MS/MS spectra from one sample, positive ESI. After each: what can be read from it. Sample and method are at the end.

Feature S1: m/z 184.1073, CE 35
156.1124 : 100 <C7H14N3O+ (loss of CO)>
74.0596 : 46 <C3H8NO+>
113.0578 : 24
84.0440 : 14 <C4H6NO+>
140.1067 : 14
57.0694 : 9 <C4H9+>
142.9429 : 8
86.0071 : 8
Interpretation: Composition C8H14N3O2+; not identified further. Estimated probability 0.97. It comes off at 3.8 min.

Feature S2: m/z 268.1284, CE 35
125.0704 : 100 <C6H9N2O+>
70.0648 : 60 <C4H8N+>
116.0699 : 39 <C5H10NO2+>
125.9138 : 30
Interpretation: C12H18N3O4+; most likely C12H17N3O4 as [M+H]+. No structure assigned. Estimated probability 0.98. It comes off at 3.9 min.

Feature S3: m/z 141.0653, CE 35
81.0443 : 100 <C4H5N2+ (loss of C2H4O2)>
141.0652 : 6 <precursor>
85.0551 : 5
70.0645 : 5 <C4H8N+ (loss of C2HNO2)>
55.0538 : 5 <C4H7+ (loss of C2H2N2O2)>
113.9928 : 4
Interpretation: C6H9N2O2+; most likely C6H8N2O2 as [M+H]+. No structure assigned. Estimated probability 0.91. It comes off at 3.8 min.
Ranked candidates for C6H8N2O2 [M+H]+: CC(=O)OCn1cccn1 (in silico) (0.07); imidazole propionate, O=C(O)CCc1c[nH]cn1 (0.05); not listed (0.88)

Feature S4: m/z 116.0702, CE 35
70.0647 : 100 <C4H8N+ (loss of CH2O2)>
116.0700 : 17 <precursor>
53.0460 : 5
109.1032 : 5
Interpretation: Composition C5H10NO2+; not identified further. Likely class: Carboxylic acids and derivatives. Possibly formed in the source. Estimated probability 1.00. It comes off at 3.8 min.

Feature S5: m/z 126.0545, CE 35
126.0543 : 100 <precursor>
71.0123 : 8 <C3H3O2+ (loss of C3H5N)>
53.0382 : 8 <C4H5+ (loss of C2H3NO2)>
56.0491 : 6 <C3H6N+ (loss of C3H2O2)>
81.0330 : 6 <C5H5O+ (loss of CH3NO)>
80.0490 : 5 <C5H6N+ (loss of CH2O2)>
108.0438 : 5 <C6H6NO+ (loss of H2O)>
70.0647 : 4 <C4H8N+ (loss of C2O2)>
55.0539 : 4 <C4H7+ (loss of C2HNO2)>
54.0335 : 4 <C3H4N+ (loss of C3H4O2)>
98.0595 : 3 <C5H8NO+ (loss of CO)>
55.0176 : 3 <C3H3O+ (loss of C3H5NO)>
57.0332 : 2 <C3H5O+ (loss of C3H3NO)>
109.0278 : 1 <C6H5O2+ (loss of NH3)>
Interpretation: Composition C6H8NO2+; not identified further. Estimated probability 1.00. It comes off at 3.8 min.

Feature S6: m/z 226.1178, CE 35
181.0964 : 100 <C9H13N2O2+ (loss of CH3NO)>
114.0543 : 17 <C5H8NO2+>
209.0909 : 15 <C10H13N2O3+ (loss of NH3)>
153.1016 : 13 <C8H13N2O+ (loss of C2H3NO2)>
86.0596 : 12 <C4H8NO+>
68.0491 : 12 <C4H6N+>
70.0647 : 9 <C4H8N+>
226.1174 : 7 <precursor>
124.8670 : 5
209.8451 : 5
Interpretation: Composition C10H16N3O3+; not identified further. Estimated probability 1.00. It comes off at 3.8 min.

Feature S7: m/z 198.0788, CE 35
118.1220 : 100 <C6H16NO+ (loss of SO3)>
100.1116 : 83 <C6H14N+ (loss of H2O4S)>
198.0787 : 47 <precursor>
85.0881 : 21
60.0804 : 19 <C3H10N+>
91.0537 : 18
58.0648 : 12 <C3H8N+>
59.0488 : 11 <C3H7O+>
59.0726 : 4
70.0648 : 4
64.0732 : 2
55.0573 : 2
128.0476 : 2
103.0885 : 2
Interpretation: Ion formula probably C6H16NO4S+. Estimated probability 0.83. It comes off at 3.8 min.

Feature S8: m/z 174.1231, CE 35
115.0748 : 100 <C6H11O2+ (loss of CH5N3)>
174.1229 : 57 <precursor>
73.0644 : 55 <C4H9O+>
55.0539 : 41 <C4H7+>
86.0596 : 20 <C4H8NO+ (loss of C3H8N2O)>
Interpretation: Composition C7H16N3O2+; not identified further. Estimated probability 0.98. It comes off at 3.9 min.

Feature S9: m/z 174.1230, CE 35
115.0747 : 100 <C6H11O2+ (loss of CH5N3)>
55.0539 : 60 <C4H7+>
174.1229 : 58 <precursor>
73.0643 : 54 <C4H9O+>
100.0751 : 17 <C5H10NO+ (loss of C2H6N2O)>
132.1012 : 7 <C6H14NO2+ (loss of CH2N2)>
56.0491 : 6 <C3H6N+>
82.0646 : 4 <C5H8N+ (loss of C2H8N2O2)>
60.0552 : 4
83.0486 : 4
Interpretation: C7H16N3O2+; most likely C7H15N3O2 as [M+H]+. No structure assigned. Estimated probability 0.99. It comes off at 3.8 min.

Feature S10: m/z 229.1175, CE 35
116.0700 : 100 <C5H10NO2+>
70.0647 : 72 <C4H8N+>
114.0544 : 9 <C5H8NO2+>
173.0908 : 8 <C7H13N2O3+ (loss of C3H4O)>
86.0596 : 7 <C4H8NO+>
89.9011 : 5
207.9958 : 5
163.9573 : 5
61.8932 : 5
114.0906 : 4 <C6H12NO+>
Interpretation: C10H17N2O4+; most likely C10H16N2O4 as [M+H]+. No structure assigned. Estimated probability 0.99. It comes off at 3.9 min.
Ranked candidates for C10H16N2O4 [M+H]+: 1-[2-(propanoylamino)acetyl]pyrrolidine-2-carboxylic acid, CCC(=O)NCC(=O)N1CCCC1C(=O)O (in silico) (0.22); not listed (0.78)

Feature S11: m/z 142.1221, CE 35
84.0803 : 100 <C5H10N+ (loss of C3H6O)>
72.0803 : 9 <C4H10N+ (loss of C4H6O)>
56.0492 : 7 <C3H6N+ (loss of C5H10O)>
142.1220 : 5 <precursor>
55.0538 : 3
Interpretation: Composition C8H16NO+; not identified further. Estimated probability 1.00. It comes off at 3.8 min.

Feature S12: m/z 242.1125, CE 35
139.0859 : 100 <C7H11N2O+>
111.0911 : 64 <C6H11N2+>
84.0803 : 14 <C5H10N+>
167.0809 : 11 <C8H11N2O2+ (loss of C2H5NO2)>
114.0543 : 11 <C5H8NO2+>
125.0699 : 8 <C6H9N2O+>
70.0648 : 8 <C4H8N+>
165.8501 : 6
193.9553 : 6
163.9638 : 5
230.0116 : 5
Interpretation: C10H16N3O4+; most likely C10H15N3O4 as [M+H]+. No structure assigned. Estimated probability 0.76. It comes off at 3.8 min.

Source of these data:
Organism: Homo sapiens
MS platform: Obitrap ID-X Tribrid
Study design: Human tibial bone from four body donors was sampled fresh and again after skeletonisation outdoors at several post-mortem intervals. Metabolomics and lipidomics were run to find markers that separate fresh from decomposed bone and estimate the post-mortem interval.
Method: HILIC, positive ESI, metabolomics
Material: tibial bone
Time: 790 days post-mortem
Clinical group: deceased body donor
Decomposition stage: Skeletonised
Study: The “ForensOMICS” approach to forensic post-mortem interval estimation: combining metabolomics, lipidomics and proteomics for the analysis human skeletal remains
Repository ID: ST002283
